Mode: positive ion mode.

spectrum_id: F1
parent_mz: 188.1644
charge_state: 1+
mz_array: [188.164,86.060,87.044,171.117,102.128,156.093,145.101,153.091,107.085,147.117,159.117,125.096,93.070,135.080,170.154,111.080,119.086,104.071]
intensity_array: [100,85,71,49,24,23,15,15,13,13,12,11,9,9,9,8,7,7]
ann: ["C10H22NO2+ precursor","C4H8NO+","C4H7O2+",null,"C6H16N+ loss of C4H6O2",null,null,null,"C8H11+ loss of C2H11NO2",null,null,"C8H13O+ loss of C2H9NO","C7H9+ loss of C3H13NO2",null,"C10H20NO+ loss of H2O","C7H11O+ loss of C3H11NO",null,"C4H10NO2+ loss of C6H12"]
Result: C10H22NO2+; most likely C10H21NO2 as [M+H]+. No structure assigned. tR 133 s.

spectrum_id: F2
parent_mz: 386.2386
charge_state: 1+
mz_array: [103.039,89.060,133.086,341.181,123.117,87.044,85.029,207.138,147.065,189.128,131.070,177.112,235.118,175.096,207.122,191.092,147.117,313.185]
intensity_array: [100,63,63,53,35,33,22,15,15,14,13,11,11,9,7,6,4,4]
ann: ["C4H7O3+","C4H9O2+","C6H13O3+","C14H29O9+ loss of C2H7N","C9H15+","C4H7O2+","C4H5O2+","C13H19O2+","C6H11O4+","C13H17O+","C6H11O3+","C8H17O4+",null,"C8H15O4+","C9H19O5+","C8H15O5+","C11H15+","C13H29O8+ loss of C3H7NO"]
Result: C16H36NO9+; most likely C16H32O9 as [M+NH4]+. No structure assigned. tR 133 s.
Candidates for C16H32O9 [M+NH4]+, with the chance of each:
  0.14 CCOC(=O)COCCOCCOCCOCCOCCOCCO
  0.86 something else

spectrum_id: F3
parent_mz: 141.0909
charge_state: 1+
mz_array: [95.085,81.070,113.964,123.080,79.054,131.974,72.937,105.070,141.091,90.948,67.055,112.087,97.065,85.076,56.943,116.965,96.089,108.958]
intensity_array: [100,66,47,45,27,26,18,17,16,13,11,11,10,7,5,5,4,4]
ann: ["C7H11+ loss of CH2O2","C6H9+ loss of C2H4O2",null,"C8H11O+ loss of H2O","C6H7+ loss of C2H6O2",null,null,"C8H9+ loss of 2 H2O","C8H13O2+ precursor",null,"C5H7+ loss of C3H6O2",null,"C6H9O+ loss of C2H4O",null,null,null,null,null]
Result: The ion is C8H13O2+. tR 136 s.

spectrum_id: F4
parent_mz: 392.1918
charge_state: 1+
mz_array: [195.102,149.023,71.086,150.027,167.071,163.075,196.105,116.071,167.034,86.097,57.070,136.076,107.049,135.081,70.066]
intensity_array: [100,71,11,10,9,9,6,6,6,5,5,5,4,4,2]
ann: ["C11H15O3+","C8H5O3+","C5H11+",null,"C9H11O3+","C10H11O2+",null,null,"C8H7O4+",null,"C4H9+",null,null,null,null]
Result: C17H30NO9+; most likely C17H26O9 as [M+NH4]+. No structure assigned. tR 137 s.
Candidates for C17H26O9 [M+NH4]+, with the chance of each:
  0.26 CCC(O)c1cc(OC)c(OC2OC(CO)C(O)C(O)C2O)c(OC)c1
  0.74 something else

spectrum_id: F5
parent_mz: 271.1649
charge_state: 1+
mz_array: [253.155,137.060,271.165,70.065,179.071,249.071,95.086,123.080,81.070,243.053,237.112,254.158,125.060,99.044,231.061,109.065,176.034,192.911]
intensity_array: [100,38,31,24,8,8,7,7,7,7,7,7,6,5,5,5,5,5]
ann: ["C13H21N2O3+ loss of H2O","C8H9O2+","C13H23N2O4+ precursor","C4H8N+","C10H11O3+ loss of C3H12N2O",null,"C7H11+","C8H11O+","C6H9+",null,null,null,"C7H9O2+","C5H7O2+",null,"C7H9O+",null,null]
Result: Ion formula probably C13H23N2O4+. tR 138 s.

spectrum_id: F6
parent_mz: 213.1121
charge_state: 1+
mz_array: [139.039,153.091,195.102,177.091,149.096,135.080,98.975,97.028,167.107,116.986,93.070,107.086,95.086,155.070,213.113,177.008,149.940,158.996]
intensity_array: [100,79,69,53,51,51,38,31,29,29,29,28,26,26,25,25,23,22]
ann: ["C7H7O3+ loss of C4H10O","C9H13O2+ loss of C2H4O2","C11H15O3+ loss of H2O","C11H13O2+ loss of 2 H2O","C10H13O+ loss of CH2O2 + H2O","C9H11O+ loss of C2H6O3",null,"C5H5O2+","C10H15O2+ loss of CH2O2",null,"C7H9+","C8H11+","C7H11+","C8H11O3+ loss of C3H6O","C11H17O4+ precursor",null,null,null]
Result: The ion is C11H17O4+. tR 139 s.

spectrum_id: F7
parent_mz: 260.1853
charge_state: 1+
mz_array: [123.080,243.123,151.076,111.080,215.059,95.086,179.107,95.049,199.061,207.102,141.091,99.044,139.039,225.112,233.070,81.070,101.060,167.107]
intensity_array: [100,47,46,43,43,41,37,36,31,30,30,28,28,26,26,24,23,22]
ann: ["C8H11O+",null,null,"C7H11O+",null,"C7H11+","C11H15O2+ loss of C2H11NO2","C6H7O+",null,null,"C8H13O2+","C5H7O2+","C7H7O3+",null,null,"C6H9+","C5H9O2+","C10H15O2+ loss of C3H11NO2"]
Result: C13H26NO4+; most likely C13H22O4 as [M+NH4]+. No structure assigned. tR 140 s.

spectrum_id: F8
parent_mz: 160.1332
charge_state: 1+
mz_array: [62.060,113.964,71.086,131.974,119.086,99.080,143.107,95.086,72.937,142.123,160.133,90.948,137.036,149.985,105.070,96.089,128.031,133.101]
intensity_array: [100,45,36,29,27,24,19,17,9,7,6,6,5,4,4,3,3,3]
ann: ["C2H8NO+ loss of C6H10O",null,"C5H11+ loss of C3H7NO2",null,null,"C6H11O+ loss of C2H7NO","C8H15O2+ loss of NH3","C7H11+ loss of CH7NO2",null,"C8H16NO+ loss of H2O","C8H18NO2+ precursor",null,null,null,null,null,null,null]
Result: The ion is C8H18NO2+. Likely class: Organonitrogen compounds. tR 140 s.

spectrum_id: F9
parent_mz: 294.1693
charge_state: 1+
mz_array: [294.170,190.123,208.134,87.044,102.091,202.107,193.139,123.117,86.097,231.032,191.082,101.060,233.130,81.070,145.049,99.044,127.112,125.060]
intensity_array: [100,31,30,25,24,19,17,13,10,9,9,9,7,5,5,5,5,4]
ann: ["C16H24NO4+ precursor","C12H16NO+","C12H18NO2+ loss of C4H6O2","C4H7O2+","C5H12NO+","C9H16NO4+ loss of C7H8",null,"C9H15+","C5H12N+",null,null,"C5H9O2+",null,"C6H9+","C6H9O4+","C5H7O2+","C8H15O+","C7H9O2+"]
Result: The ion is C16H24NO4+. tR 142 s.

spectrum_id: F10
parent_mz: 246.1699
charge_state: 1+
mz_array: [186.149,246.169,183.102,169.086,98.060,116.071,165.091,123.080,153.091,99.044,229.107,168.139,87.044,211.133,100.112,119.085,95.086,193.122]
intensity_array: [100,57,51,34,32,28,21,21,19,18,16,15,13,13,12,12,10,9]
ann: ["C10H20NO2+ loss of C2H4O2","C12H24NO4+ precursor","C10H15O3+ loss of C2H9NO","C9H13O3+ loss of C3H11NO","C5H8NO+","C5H10NO2+","C10H13O2+ loss of C2H11NO2","C8H11O+","C9H13O2+ loss of C3H11NO2","C5H7O2+",null,"C10H18NO+ loss of C2H6O3","C4H7O2+","C12H19O3+ loss of H2O + NH3","C6H14N+","C9H11+","C7H11+","C12H17O2+ loss of 2 H2O + NH3"]
Result: The ion is C12H24NO4+. tR 142 s.

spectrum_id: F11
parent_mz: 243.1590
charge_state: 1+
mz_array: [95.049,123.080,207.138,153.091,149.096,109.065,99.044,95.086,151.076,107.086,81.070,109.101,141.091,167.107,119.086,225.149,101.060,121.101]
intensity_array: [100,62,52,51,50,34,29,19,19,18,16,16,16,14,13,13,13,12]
ann: ["C6H7O+","C8H11O+","C13H19O2+ loss of 2 H2O","C9H13O2+ loss of C4H10O2","C10H13O+ loss of C3H10O3","C7H9O+","C5H7O2+","C7H11+",null,"C8H11+","C6H9+","C8H13+","C8H13O2+","C10H15O2+ loss of C3H8O2","C9H11+","C13H21O3+ loss of H2O","C5H9O2+","C9H13+"]
Result: C13H23O4+; most likely C13H22O4 as [M+H]+. No structure assigned. tR 143 s.

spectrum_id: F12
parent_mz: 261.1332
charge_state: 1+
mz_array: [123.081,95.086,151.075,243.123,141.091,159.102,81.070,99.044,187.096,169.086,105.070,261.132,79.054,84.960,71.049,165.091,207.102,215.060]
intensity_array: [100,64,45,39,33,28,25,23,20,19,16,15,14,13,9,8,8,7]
ann: ["C8H11O+","C7H11+","C9H11O2+","C12H19O5+ loss of H2O","C8H13O2+","C8H15O3+","C6H9+","C5H7O2+","C9H15O4+ loss of C3H6O2","C9H13O3+ loss of C3H8O3","C8H9+","C12H21O6+ precursor","C6H7+",null,"C4H7O+","C10H13O2+ loss of C2H8O4","C12H15O3+ loss of 3 H2O",null]
Result: C12H21O6+; most likely C12H20O6 as [M+H]+. No structure assigned. tR 144 s.

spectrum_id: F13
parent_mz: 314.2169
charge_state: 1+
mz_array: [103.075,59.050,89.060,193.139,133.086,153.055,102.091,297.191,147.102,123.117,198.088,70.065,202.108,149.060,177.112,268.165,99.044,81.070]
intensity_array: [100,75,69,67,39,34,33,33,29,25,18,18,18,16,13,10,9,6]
ann: ["C5H11O2+","C3H7O+","C4H9O2+",null,"C6H13O3+","C8H9O3+",null,"C13H29O7+ loss of NH3","C7H15O3+","C9H15+",null,null,null,"C9H9O2+",null,null,"C5H7O2+","C6H9+"]
Result: The ion is C13H32NO7+. Likely class: Organooxygen compounds. tR 144 s.

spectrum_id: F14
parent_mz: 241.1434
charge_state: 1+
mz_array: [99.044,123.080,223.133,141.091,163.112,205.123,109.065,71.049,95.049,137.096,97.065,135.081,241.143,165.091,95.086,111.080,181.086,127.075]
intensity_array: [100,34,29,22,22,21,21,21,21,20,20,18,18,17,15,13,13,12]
ann: ["C5H7O2+","C8H11O+","C13H19O3+ loss of H2O","C8H13O2+","C11H15O+ loss of C2H6O3","C13H17O2+ loss of 2 H2O","C7H9O+","C4H7O+","C6H7O+","C9H13O+","C6H9O+","C9H11O+","C13H21O4+ precursor","C10H13O2+ loss of C3H8O2","C7H11+","C7H11O+","C10H13O3+ loss of C3H8O","C7H11O2+"]
Result: The ion is C13H21O4+. tR 146 s.
Candidates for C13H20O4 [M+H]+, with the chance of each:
  0.10 tridecane-2,5,8,11-tetrone, CCC(=O)CCC(=O)CCC(=O)CCC(C)=O
  0.06 tridecane-2,5,8,12-tetrone, CC(=O)CCCC(=O)CCC(=O)CCC(C)=O
  0.06 tridecane-2,5,9,12-tetrone, CC(=O)CCC(=O)CCCC(=O)CCC(C)=O
  0.78 something else

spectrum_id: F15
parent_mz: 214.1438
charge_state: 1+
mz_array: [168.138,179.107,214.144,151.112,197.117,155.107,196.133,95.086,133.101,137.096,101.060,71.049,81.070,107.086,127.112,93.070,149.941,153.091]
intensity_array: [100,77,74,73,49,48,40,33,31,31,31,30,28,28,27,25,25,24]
ann: ["C10H18NO+ loss of CH2O2","C11H15O2+ loss of H2O + NH3","C11H20NO3+ precursor","C10H15O+ loss of CH5NO2","C11H17O3+ loss of NH3","C9H15O2+ loss of C2H5NO","C11H18NO2+ loss of H2O","C7H11+","C10H13+ loss of CH7NO3","C9H13O+ loss of C2H7NO2","C5H9O2+","C4H7O+","C6H9+","C8H11+","C8H15O+ loss of C3H5NO2","C7H9+",null,"C9H13O2+ loss of C2H7NO"]
Result: The ion is C11H20NO3+. tR 146 s.

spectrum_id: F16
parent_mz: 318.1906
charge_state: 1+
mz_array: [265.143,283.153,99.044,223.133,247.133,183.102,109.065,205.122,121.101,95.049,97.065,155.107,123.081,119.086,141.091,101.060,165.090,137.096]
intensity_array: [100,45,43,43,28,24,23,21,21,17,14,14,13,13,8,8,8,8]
ann: ["C15H21O4+ loss of 2 H2O + NH3","C15H23O5+ loss of H2O + NH3","C5H7O2+","C13H19O3+ loss of C2H9NO3","C15H19O3+ loss of H9NO3","C10H15O3+","C7H9O+","C13H17O2+","C9H13+","C6H7O+","C6H9O+","C9H15O2+","C8H11O+","C9H11+","C8H13O2+","C5H9O2+","C10H13O2+","C9H13O+"]
Result: C15H28NO6+; most likely C15H24O6 as [M+NH4]+. No structure assigned. tR 146 s.

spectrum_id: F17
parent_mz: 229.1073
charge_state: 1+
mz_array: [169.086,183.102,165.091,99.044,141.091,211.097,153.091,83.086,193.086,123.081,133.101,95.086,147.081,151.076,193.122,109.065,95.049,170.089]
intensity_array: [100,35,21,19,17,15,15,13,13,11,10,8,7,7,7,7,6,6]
ann: ["C9H13O3+ loss of C2H4O2","C10H15O3+ loss of CH2O2","C10H13O2+ loss of CH2O2 + H2O","C5H7O2+","C8H13O2+ loss of C3H4O3","C11H15O4+ loss of H2O","C9H13O2+ loss of C2H4O3","C6H11+","C11H13O3+ loss of 2 H2O","C8H11O+","C10H13+ loss of CH4O5","C7H11+","C10H11O+ loss of CH6O4","C9H11O2+ loss of C2H6O3",null,"C7H9O+","C6H7O+",null]
Result: The ion is C11H17O5+. tR 148 s.

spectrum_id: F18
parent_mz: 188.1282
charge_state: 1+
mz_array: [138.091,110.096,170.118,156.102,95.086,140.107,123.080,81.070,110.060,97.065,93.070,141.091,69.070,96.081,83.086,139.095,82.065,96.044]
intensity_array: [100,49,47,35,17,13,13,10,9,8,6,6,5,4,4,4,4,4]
ann: ["C8H12NO+ loss of CH6O2","C7H12N+ loss of C2H6O3","C9H16NO2+ loss of H2O","C8H14NO2+ loss of CH4O","C7H11+ loss of C2H7NO3","C8H14NO+ loss of CH4O2","C8H11O+ loss of CH7NO2","C6H9+","C6H8NO+ loss of C3H10O2","C6H9O+ loss of C3H9NO2","C7H9+ loss of C2H9NO3","C8H13O2+ loss of CH5NO","C5H9+","C6H10N+ loss of C3H8O3","C6H11+",null,null,null]
Result: C9H18NO3+; most likely C9H17NO3 as [M+H]+. No structure assigned. tR 148 s.

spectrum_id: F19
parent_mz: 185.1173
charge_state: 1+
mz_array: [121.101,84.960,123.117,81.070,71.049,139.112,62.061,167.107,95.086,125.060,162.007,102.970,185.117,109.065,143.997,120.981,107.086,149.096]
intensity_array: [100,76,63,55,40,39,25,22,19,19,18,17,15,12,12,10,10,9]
ann: ["C9H13+ loss of CH2O2 + H2O",null,"C9H15+ loss of CH2O3","C6H9+","C4H7O+","C9H15O+ loss of CH2O2",null,"C10H15O2+ loss of H2O","C7H11+ loss of C3H6O3","C7H9O2+ loss of C3H8O",null,null,"C10H17O3+ precursor","C7H9O+ loss of C3H8O2",null,null,"C8H11+ loss of C2H6O3","C10H13O+ loss of 2 H2O"]
Result: C10H17O3+; most likely C10H16O3 as [M+H]+. No structure assigned. tR 149 s.

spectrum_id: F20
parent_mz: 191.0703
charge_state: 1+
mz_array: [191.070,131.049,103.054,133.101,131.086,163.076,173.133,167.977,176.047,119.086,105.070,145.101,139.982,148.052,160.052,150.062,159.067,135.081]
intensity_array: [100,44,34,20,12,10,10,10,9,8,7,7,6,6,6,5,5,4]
ann: ["C11H11O3+ precursor","C9H7O+ loss of C2H4O2","C8H7+ loss of C3H4O3",null,null,"C10H11O2+ loss of CO",null,null,"C10H8O3+•","C9H11+ loss of C2O3","C8H9+ loss of C3H2O3",null,null,"C9H8O2+•","C10H8O2+•",null,null,"C9H11O+ loss of C2O2"]
Result: The ion is C11H11O3+. May be an in-source fragment. tR 151 s.

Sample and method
Organism or sample type: Homo sapiens
Mass spectrometer: Q Exactive
Method: C18 RP-UHPLC Q Exactive positive
Material: feces
Dose: 1 mg feces
Data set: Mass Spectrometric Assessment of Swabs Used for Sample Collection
